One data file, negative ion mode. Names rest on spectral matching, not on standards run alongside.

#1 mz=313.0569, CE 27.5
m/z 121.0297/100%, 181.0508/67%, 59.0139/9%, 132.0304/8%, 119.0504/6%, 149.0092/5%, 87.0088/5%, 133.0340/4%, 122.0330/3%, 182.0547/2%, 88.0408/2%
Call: C13H13O9-; most likely C13H14O9 as [M-H]-. No structure assigned. Estimated probability 0.98.
Peak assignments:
  m/z 59.0139 C2H3O2-
  m/z 87.0088 C3H3O3-
  m/z 119.0504 C8H7O-
  m/z 121.0297 C7H5O2-
  m/z 149.0092 C4H5O6-
  m/z 181.0508 C9H9O4-

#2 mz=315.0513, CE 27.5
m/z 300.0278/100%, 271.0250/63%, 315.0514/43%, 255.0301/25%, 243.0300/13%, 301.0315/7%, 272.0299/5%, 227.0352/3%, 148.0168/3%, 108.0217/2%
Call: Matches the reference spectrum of 3-O-methylquercetin. Formula C16H12O7, ion [M-H]-, structure COc1c(-c2ccc(O)c(O)c2)oc2cc(O)cc(O)c2c1=O. Class: Phenylpropanoids and polyketides > Flavonoids. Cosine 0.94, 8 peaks.
Peak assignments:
  m/z 227.0352 C13H7O4- (loss of C3H4O3)
  m/z 243.0300 C13H7O5- (loss of C3H4O2)
  m/z 300.0278 C15H8O7-•
  m/z 315.0514 precursor

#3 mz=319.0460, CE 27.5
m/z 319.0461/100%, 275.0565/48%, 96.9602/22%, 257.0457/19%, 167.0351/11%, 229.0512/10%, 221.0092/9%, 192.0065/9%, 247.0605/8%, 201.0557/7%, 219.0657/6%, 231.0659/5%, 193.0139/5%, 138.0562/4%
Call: Composition C15H11O8-; not identified further. Estimated probability 1.00.
Peak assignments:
  m/z 167.0351 C8H7O4-
  m/z 193.0139 C9H5O5-
  m/z 201.0557 C12H9O3-
  m/z 219.0657 C12H11O4- (loss of C3O4)
  m/z 229.0512 C13H9O4- (loss of C2H2O4)
  m/z 231.0659 C13H11O4- (loss of C2O4)
  m/z 257.0457 C14H9O5- (loss of CH2O3)
  m/z 275.0565 C14H11O6- (loss of CO2)
  m/z 319.0461 precursor

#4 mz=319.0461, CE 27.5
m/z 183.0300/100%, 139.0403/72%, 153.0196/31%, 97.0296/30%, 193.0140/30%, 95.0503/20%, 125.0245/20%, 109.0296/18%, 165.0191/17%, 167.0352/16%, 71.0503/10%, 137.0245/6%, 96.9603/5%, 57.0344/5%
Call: Composition C15H11O8-; not identified further. Likely class: Depsides and depsidones. Estimated probability 1.00.
Peak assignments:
  m/z 57.0344 C3H5O-
  m/z 97.0296 C5H5O2-
  m/z 109.0296 C6H5O2-
  m/z 125.0245 C6H5O3-
  m/z 137.0245 C7H5O3-
  m/z 139.0403 C7H7O3-
  m/z 153.0196 C7H5O4-
  m/z 165.0191 C8H5O4-
  m/z 167.0352 C8H7O4-
  m/z 183.0300 C8H7O5-
  m/z 193.0140 C9H5O5-

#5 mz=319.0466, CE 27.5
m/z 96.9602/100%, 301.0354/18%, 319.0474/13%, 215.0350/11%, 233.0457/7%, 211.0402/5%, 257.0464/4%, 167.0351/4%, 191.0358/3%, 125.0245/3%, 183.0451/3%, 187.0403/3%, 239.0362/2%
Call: Not annotated.

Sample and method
Species named by the depositors: Persicaria chinensis
Mass spectrometer: Q Exactive
Dataset: Reference metabolome of Persicaria chinensis, several tissues, redundant spectra removed
